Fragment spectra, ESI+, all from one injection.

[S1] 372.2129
strong (>30%): 372.2128 [precursor] 340.1866 [C16H26N3O5+ (loss of CH4O)] 249.1599 [C14H21N2O2+] 147.0653 [C6H11O4+] 129.0547 [C6H9O3+] 110.0714 [C5H8N3+]
medium (5-30%): 341.1900 326.2072 [C16H28N3O4+ (loss of CH2O2)] 322.1758 [C16H24N3O4+ (loss of CH6O2)] 294.1813 [C15H24N3O3+ (loss of C2H6O3)] 276.1710 [C15H22N3O2+ (loss of C2H8O4)] 250.1633 156.0768 [C6H10N3O2+] 111.0441 [C6H7O2+] 101.0599 [C5H9O2+] 95.0604 [C5H7N2+] 71.0856 [C5H11+] 57.0702 [C4H9+]
weak (<5%): 166.0612 [C7H8N3O2+] 148.0686 83.0493 [C5H7O+] 55.0546 [C4H7+]
ID: Ion C17H30N3O6+, likely [M+H]+ of C17H29N3O6; structure open. Confidence 0.74. Retention 0.9 min.

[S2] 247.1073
strong (>30%): 205.0975 [C11H13N2O2+ (loss of C2H2O)] 187.0868 [C11H11N2O+ (loss of C2H4O2)] 145.0761 [C9H9N2+]
medium (5-30%): 224.9275 224.0004 187.1481 177.1031 [C10H13N2O+ (loss of C3H2O2)] 159.1167 [C12H15+ (loss of CN2O3)] 149.1327 146.0798 146.0604 [C9H8NO+] 135.1169 [C10H15+] 121.1012 118.0653 [C8H8N+] 109.1012 107.0852 [C8H11+] 106.0864 95.0855 [C7H11+] 87.0998 86.0965 81.0698 [C6H9+]
weak (<5%): 188.0902
ID: Ion C13H15N2O3+, likely [M+H]+ of C13H14N2O3; structure open. Confidence 0.91. Retention 1.5 min.

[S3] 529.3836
strong (>30%): 529.3847 [precursor] 146.1177 [C7H16NO2+] 102.0914 [C5H12NO+]
medium (5-30%): 346.2210 128.1069 [C7H14NO+] 123.1169 [C9H15+]
weak (<5%): 228.1948 184.1693 [C11H22NO+] 84.0808
ID: Ion C28H53N2O7+, likely [M+H]+ of C28H52N2O7; structure open. Confidence 0.94. Retention 2.3 min.

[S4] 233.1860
strong (>30%): 188.1282 [C9H18NO3+ (loss of C2H7N)] 146.1175 [C7H16NO2+ (loss of C4H9NO)] 128.1070 [C7H14NO+]
medium (5-30%): 211.0277 189.1315 177.0907 86.0964 [C5H12N+] 72.0452 [C3H6NO+]
weak (<5%): 229.0385 205.0849 147.1211 129.1105
ID: Ion formula C11H25N2O3+; adduct and structure open. Confidence 0.97. Retention 2.6 min.
Possible structures for C11H21NO3 [M+NH4]+ (probability): 7-(butanoylamino)heptanoic acid, CCCC(=O)NCCCCCCC(=O)O: 0.18; not listed: 0.82

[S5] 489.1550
strong (>30%): 300.0754 [C11H7FN9O+] 282.0650 254.0701
medium (5-30%): 489.1544 [precursor] 471.1443 [C19H17F2N10O3+ (loss of H2O)] 305.0806 [C9H11F2N6O4+] 283.0679 264.0540 [C7H8F2N5O4+] 238.0751 [C6H10F2N5O3+] 236.0594 [C6H8F2N5O3+] 156.0332
weak (<5%): 277.0861 256.0864 255.0734 220.0643 [C6H8F2N5O2+] 138.0226
ID: Precursor ion composition C19H19F2N10O4+; no structure assigned. Retention 2.7 min.

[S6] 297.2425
strong (>30%): 279.2320 [C18H31O2+ (loss of H2O)] 270.1239 256.2637 121.1012 109.1012 [C8H13+] 99.0805 [C6H11O+] 95.0856 [C7H11+] 81.0700 [C6H9+] 71.0857 [C5H11+] 69.0700 [C5H9+] 67.0544 [C5H7+]
medium (5-30%): 261.2216 [C18H29O+ (loss of 2 H2O)] 153.1274 [C10H17O+] 147.1170 [C11H15+] 135.1169 [C10H15+] 123.1170 [C9H15+] 120.0809 107.0856 [C8H11+] 97.1013 [C7H13+] 93.0699 [C7H9+] 83.0855 [C6H11+] 57.0702 [C4H9+]
ID: Level 3: C18H32O3 | [M+H]+ | FA 18:2;O or isomer. Compound class: fatty acid. Retention 3.0 min.

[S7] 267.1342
strong (>30%): 225.1237 [C11H17N2O3+ (loss of C2H2O)] 207.1136 [C11H15N2O2+ (loss of C2H4O2)] 168.1020 [C9H14NO2+ (loss of C4H5NO2)] 150.0915 [C9H12NO+] 100.0394 [C4H6NO2+]
medium (5-30%): 267.1337 [precursor] 249.1248 249.0764 221.1299 208.0971 [C11H14NO3+ (loss of C2H5NO)] 205.0979 [C11H13N2O2+ (loss of C2H6O2)] 191.0704 [C11H11O3+ (loss of C2H8N2O)] 180.1019 [C10H14NO2+ (loss of C3H5NO2)] 136.0619 124.0525 123.1170 [C9H15+] 116.1071 [C6H14NO+] 102.0914 [C5H12NO+] 81.0699 [C6H9+] 72.0445 [C3H6NO+] 69.0701 [C5H9+] 57.0702 [C4H9+]
ID: Ion C13H19N2O4+, likely [M+H]+ of C13H18N2O4; structure open. Confidence 0.79. Retention 3.1 min.

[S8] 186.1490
strong (>30%): 133.1013 [C10H13+ (loss of 2 H2O + NH3)] 123.1169 [C9H15+ (loss of CH5NO2)] 102.0914 102.0550 85.0648 [C5H9O+] 81.0699 [C6H9+] 67.0544 [C5H7+] 57.0702 [C4H9+]
medium (5-30%): 186.1489 [precursor] 169.1224 [C10H17O2+ (loss of NH3)] 151.1118 [C10H15O+ (loss of H2O + NH3)] 123.0805 [C8H11O+ (loss of C2H9NO)] 109.1012 [C8H13+ (loss of C2H7NO2)] 107.0856 [C8H11+ (loss of C2H9NO2)] 95.0856 [C7H11+ (loss of C3H9NO2)] 91.0543 [C7H7+ (loss of C3H13NO2)] 85.0285 [C4H5O2+] 83.0856 [C6H11+] 82.0733 71.0492 [C4H7O+] 55.0546 [C4H7+]
weak (<5%): 141.1273 [C9H17O+ (loss of CH3NO)]
ID: Ion formula C10H20NO2+; adduct and structure open. Confidence 1.00. Retention 3.5 min.

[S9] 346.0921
strong (>30%): 193.0497 [C10H9O4+] 161.0233 [C9H5O3+]
medium (5-30%): 194.0530 133.0285 [C8H5O2+]
weak (<5%): 151.0392
ID: Ion formula C17H16NO7+; adduct and structure open. Confidence 1.00. Retention 3.6 min.

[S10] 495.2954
strong (>30%): 495.2961 [precursor] 477.2847 [C27H41O7+ (loss of H2O)] 423.2532 [C27H35O4+ (loss of H8O4)] 311.2006 299.1643 281.1540 263.1431 [C19H19O+] 221.1326 [C17H17+] 113.0597 [C6H9O2+] 85.0648 [C5H9O+]
medium (5-30%): 459.2738 [C27H39O6+ (loss of 2 H2O)] 441.2635 [C27H37O5+ (loss of 3 H2O)] 405.2424 [C27H33O3+ (loss of H10O5)] 293.1898 269.1543 [C18H21O2+] 251.1797 [C19H23+] 209.1326 [C16H17+] 161.0962 [C11H13O+] 143.1068 [C8H15O2+] 123.0805 [C8H11O+] 95.0492 [C6H7O+] 67.0544 [C5H7+]
ID: Ion C27H43O8+, likely [M+H]+ of C27H42O8; structure open. Confidence 0.93. Retention 3.7 min.

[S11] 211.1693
strong (>30%): 175.1481 [C13H19+ (loss of 2 H2O)] 170.0814 167.1066 [C10H15O2+ (loss of C3H8)] 151.1117 [C10H15O+ (loss of C3H8O)] 133.1012 [C10H13+ (loss of C3H10O2)] 107.0855 [C8H11+] 105.0699 [C8H9+] 57.0702 [C4H9+]
medium (5-30%): 193.1586 [C13H21O+ (loss of H2O)] 193.1222 169.1223 [C10H17O2+ (loss of C3H6)] 147.1168 [C11H15+ (loss of C2H8O2)] 135.1168 [C10H15+ (loss of C3H8O2)] 125.0961 [C8H13O+ (loss of C5H10O)] 123.0441 111.0805 [C7H11O+] 109.1012 [C8H13+] 93.0699 [C7H9+] 85.0648 [C5H9O+] 81.0699 [C6H9+] 71.0492 [C4H7O+] 57.0338 [C3H5O+]
ID: Precursor ion composition C13H23O2+; no structure assigned. Retention 3.7 min.

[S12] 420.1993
strong (>30%): 420.1994 [precursor]
medium (5-30%): 402.1884 [C20H29NNaO6+ (loss of H2O)] 223.0942 [C10H16NaO4+] 220.0944 [C10H15NNaO3+]
weak (<5%): 403.1954 [C20H30NNaO6+•] 384.1765 364.1147 363.1124 362.1039 308.1203 262.1051 [C12H17NNaO4+] 246.1103 [C12H17NNaO3+] 244.0942 [C12H15NNaO3+] 219.0854 [C9H15O6+] 218.0795 [C10H13NNaO3+] 181.0836 [C8H14NaO3+] 165.0880 [C8H14NaO2+] 151.0730 [C7H12NaO2+] 71.0854 [C5H11+]
ID: Ion C20H31NNaO7+, likely [M+Na]+ of C20H31NO7; structure open. Confidence 0.82. Retention 3.9 min.

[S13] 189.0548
strong (>30%): 189.0546 [precursor]
medium (5-30%): 171.0440 [C11H7O2+ (loss of H2O)] 161.0597 [C10H9O2+ (loss of CO)] 147.0441 [C9H7O2+ (loss of C2H2O)] 143.0492 [C10H7O+ (loss of CH2O2)] 133.0648 [C9H9O+ (loss of C2O2)] 115.0543 [C9H7+ (loss of C2H2O3)] 105.0700 [C8H9+ (loss of C3O3)]
weak (<5%): 172.0478 165.9817 162.0635 161.0957 149.0234 [C8H5O3+ (loss of C3H4)] 148.0484 144.0528 134.0682 125.0961 119.0492 [C8H7O+ (loss of C3H2O2)] 116.0576 97.1012 91.0542 [C7H7+ (loss of C4H2O3)] 55.0182
ID: Ion formula C11H9O3+; adduct and structure open. Confidence 1.00. Retention 4.0 min.

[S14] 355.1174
strong (>30%): 355.1176 [precursor] 337.1069 [C20H17O5+ (loss of H2O)] 319.0963 [C20H15O4+ (loss of 2 H2O)] 301.0858 [C20H13O3+ (loss of 3 H2O)] 160.0519 [C10H8O2+•] 159.0440 [C10H7O2+]
medium (5-30%): 338.1108 328.0715 320.0998 308.1967 293.1335 273.0938 272.0096 253.9985 179.1181 137.0597 [C8H9O2+]
weak (<5%): 302.0894 210.1124 131.0490 [C9H7O+] 95.0857 [C7H11+] 86.0965 81.0700 [C6H9+]
ID: Ion formula C20H19O6+; adduct and structure open. Confidence 0.94. Retention 4.0 min.

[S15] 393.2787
strong (>30%): 393.2779 [precursor] 251.1432 [C18H19O+] 113.0962 [C7H13O+] 95.0856 [C7H11+]
medium (5-30%): 375.2683 [C27H35O+ (loss of H2O)] 365.2837 [C26H37O+ (loss of CO)] 305.1902 [C22H25O+ (loss of C5H12O)] 291.1746 [C21H23O+] 281.1900 [C20H25O+] 263.1790 [C20H23+] 249.1274 [C18H17O+] 233.1327 [C18H17+] 231.1169 225.1637 [C17H21+] 223.1482 [C17H19+] 197.0964 [C14H13O+] 193.1013 [C15H13+] 179.0856 [C14H11+] 149.0234 141.0699 [C11H9+] 83.0856 [C6H11+] 69.0700 [C5H9+]
ID: Formula only (level 4): ion C27H37O2+; adduct uncertain. Retention 4.1 min.

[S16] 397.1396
strong (>30%): 338.1022 [C19H16NO5+ (loss of C2H5NO)] 283.0966 [C17H15O4+]
medium (5-30%): 397.1390 [precursor] 339.1056 337.1594 326.1021 [C18H16NO5+ (loss of C3H5NO)] 284.1000 237.0910 [C16H13O2+]
weak (<5%): 351.1341 [C20H19N2O4+ (loss of CH2O2)]
ID: Tentative composition C21H21N2O6+. Confidence 0.69. Retention 4.2 min.

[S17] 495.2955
strong (>30%): 495.2959 [precursor] 477.2846 [C27H41O7+ (loss of H2O)] 423.2529 [C27H35O4+ (loss of H8O4)] 299.1644 281.1538 221.1326 [C17H17+] 113.0597 [C6H9O2+] 85.0648 [C5H9O+]
medium (5-30%): 459.2742 [C27H39O6+ (loss of 2 H2O)] 441.2632 [C27H37O5+ (loss of 3 H2O)] 405.2423 [C27H33O3+ (loss of H10O5)] 311.2007 293.1897 269.1541 [C18H21O2+] 263.1430 [C19H19O+] 209.1325 [C16H17+] 199.1118 [C14H15O+] 191.1068 [C12H15O2+] 143.1068 [C8H15O2+] 123.0805 [C8H11O+] 95.0492 [C6H7O+] 67.0544 [C5H7+]
ID: Ion C27H43O8+, likely [M+H]+ of C27H42O8; structure open. Confidence 0.93. Retention 4.2 min.

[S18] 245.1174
strong (>30%): 245.1169 [precursor]
medium (5-30%): 227.1067 [C15H15O2+ (loss of H2O)] 217.1207 171.1168 [C13H15+ (loss of C2H2O3)] 147.0441 [C9H7O2+ (loss of C6H10O)] 143.0857 [C11H11+] 129.0699 [C10H9+] 117.0699 [C9H9+] 69.0700 [C5H9+]
weak (<5%): 199.1116 [C14H15O+ (loss of CH2O2)] 161.0599 [C10H9O2+ (loss of C5H8O)] 157.0649 [C11H9O+ (loss of C4H8O2)] 156.0934 [C12H12+•] 149.0598 [C9H9O2+ (loss of C6H8O)] 135.0442 [C8H7O2+] 131.0857 [C10H11+] 120.0809 105.0699 [C8H9+] 95.0855 [C7H11+] 91.0543 [C7H7+] 81.0699 [C6H9+] 70.0652
ID: The ion is best explained as C15H17O3+. Retention 4.3 min.

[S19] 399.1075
strong (>30%): 337.1595 249.0758 [C13H13O5+] 151.0391 [C8H7O3+]
medium (5-30%): 250.0797 245.1517 231.0652 [C13H11O4+] 152.0429
weak (<5%): 351.0665 338.1615 331.9979 203.0699 [C12H11O3+] 201.1635 177.0899 159.1165 155.1065 150.0914 109.1013 105.0697 95.0856 [C7H11+] 91.0545 81.0700 69.0336
ID: Ion C21H19O8+, likely [M+H]+ of C21H18O8; structure open. Confidence 0.93. Retention 4.4 min.
Possible structures (probability): Mitorubrinol, Cc1cc(O)cc(O)c1C(=O)OC1(C)C(=O)C=C2C=C(C=CCO)OC=C2C1=O as [M+H]+: 0.40; Montagnuphilone A, Cc1cc(O)cc(O)c1C(=O)OC1CC2=C(COC(C=CC(=O)O)=C2)C(=O)C1(C)O as [M+H-H2O]+: 0.04; not listed: 0.56

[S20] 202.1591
strong (>30%): 202.1590 [precursor] 145.1012 [C11H13+ (loss of C3H7N)] 82.0652 [C5H8N+] 70.0652 [C4H8N+]
medium (5-30%): 175.0755 171.0441 160.0517 143.0857 [C11H11+ (loss of C3H9N)] 143.0493 134.0965 [C9H12N+ (loss of C5H8)] 122.0966 [C8H12N+ (loss of C6H8)] 121.0888 117.0699 [C9H9+ (loss of C5H11N)] 115.0542 [C9H7+ (loss of C5H13N)] 108.0808 [C7H10N+ (loss of C7H10)] 107.0855 [C8H11+ (loss of C6H9N)] 105.0700 [C8H9+ (loss of C6H11N)] 96.0808 [C6H10N+] 91.0542 [C7H7+] 84.0808 [C5H10N+] 81.0699 [C6H9+] 79.0543 [C6H7+]
ID: Ion formula C14H20N+; adduct and structure open. Confidence 0.99. Retention 4.5 min.

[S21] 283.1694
strong (>30%): 283.1693 [precursor] 265.1587 [C19H21O+ (loss of H2O)] 223.1481 [C17H19+ (loss of C2H4O2)] 183.1169 [C14H15+] 169.1012 [C13H13+]
medium (5-30%): 247.1481 [C19H19+ (loss of 2 H2O)] 237.1638 [C18H21+ (loss of CH2O2)] 223.1140 221.1326 [C17H17+ (loss of C2H6O2)] 210.1403 [C16H18+•] 209.1320 [C16H17+ (loss of C3H6O2)] 209.0962 [C15H13O+ (loss of C4H10O)] 195.1169 [C15H15+ (loss of C4H8O2)] 181.1012 [C14H13+] 177.0884 143.0856 [C11H11+] 120.0809 97.0648 [C6H9O+] 69.0700 [C5H9+]
weak (<5%): 155.0855 [C12H11+] 101.0598 [C5H9O2+] 55.0546 [C4H7+]
ID: Formula only (level 4): ion C19H23O2+; adduct uncertain. Retention 4.8 min.

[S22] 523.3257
strong (>30%): 363.2165 [C21H31O5+] 361.2348 345.2060 [C21H29O4+] 285.1849 [C19H25O2+]
medium (5-30%): 505.3182 504.3039 483.2701 463.1938 346.2094 327.1952 303.1950 [C19H27O3+] 286.1885 284.1726 267.1743 [C19H23O+] 225.1639 [C17H21+] 191.1066 [C12H15O2+] 185.1325 [C14H17+] 171.1167 [C13H15+] 113.0597 [C6H9O2+] 95.0492 [C6H7O+] 85.0648 [C5H9O+] 67.0544 [C5H7+]
ID: Ion C29H47O8+, likely [M+H]+ of C29H46O8; structure open. Confidence 0.98. Retention 5.0 min.

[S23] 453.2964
strong (>30%): 259.1694 [C17H23O2+] 231.1379 [C15H19O2+] 160.0968 [C7H14NO3+] 133.0284 [C8H5O2+] 131.0856 [C10H11+] 127.1118 [C8H15O+]
medium (5-30%): 435.3248 393.2791 390.2272 [C22H32NO5+ (loss of C2H9NO)] 285.1848 271.1694 245.1540 [C16H21O2+] 213.1270 [C15H17O+] 161.0598 [C10H9O2+] 145.1010 [C11H13+] 142.0863 [C7H12NO2+] 121.1013 114.0914 [C6H12NO+] 109.1013 [C8H13+] 107.0855 [C8H11+] 95.0855 [C7H11+] 81.0699 [C6H9+]
ID: Ion C24H41N2O6+, likely [M+NH4]+ of C24H37NO6; structure open. Confidence 0.93. Retention 5.0 min.

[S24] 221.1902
strong (>30%): 163.1482 [C12H19+ (loss of C3H6O)]
medium (5-30%): 221.1891 [precursor] 203.1796 [C15H23+ (loss of H2O)] 203.0700 181.1221 180.1017 178.1226 175.1482 [C13H19+ (loss of C2H6O)] 175.0754 161.1325 [C12H17+ (loss of C3H8O)] 147.1168 [C11H15+ (loss of C4H10O)] 135.1169 [C10H15+ (loss of C5H10O)] 133.1011 [C10H13+ (loss of C5H12O)] 121.1012 119.0856 [C9H11+] 119.0491 107.0856 [C8H11+] 105.0700 [C8H9+] 95.0856 [C7H11+] 93.0699 [C7H9+] 81.0699 [C6H9+] 58.0655
ID: Ion formula C15H25O+; adduct and structure open. Confidence 1.00. Retention 5.1 min.

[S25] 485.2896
strong (>30%): 485.2879 [precursor] 407.2577 [C27H35O3+ (loss of C2H6O3)] 311.2007 [C21H27O2+] 283.1693 [C19H23O2+] 265.1587 [C19H21O+] 223.1480 [C17H19+] 191.1068 [C12H15O2+] 113.0597 [C6H9O2+] 97.0648 [C6H9O+]
medium (5-30%): 467.2780 [C29H39O5+ (loss of H2O)] 425.2674 [C27H37O4+ (loss of C2H4O2)] 389.2469 [C27H33O2+ (loss of C2H8O4)] 285.1852 [C19H25O2+] 284.1727 251.1796 [C19H23+] 183.1168 [C14H15+] 173.0961 [C12H13O+] 169.1012 [C13H13+] 161.0960 [C11H13O+] 95.0492 [C6H7O+] 85.0648 [C5H9O+] 67.0544 [C5H7+]
ID: Tentative composition C29H41O6+. Confidence 0.76. Retention 5.4 min.

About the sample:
Organism: Alternaria
MS platform: Q Exactive
Material: fungal culture extract
Method: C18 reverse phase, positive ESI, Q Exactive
Time: 3 weeks
Extract: ethyl acetate
Data set: Chemical and Genetic Fungal Diversity
Repository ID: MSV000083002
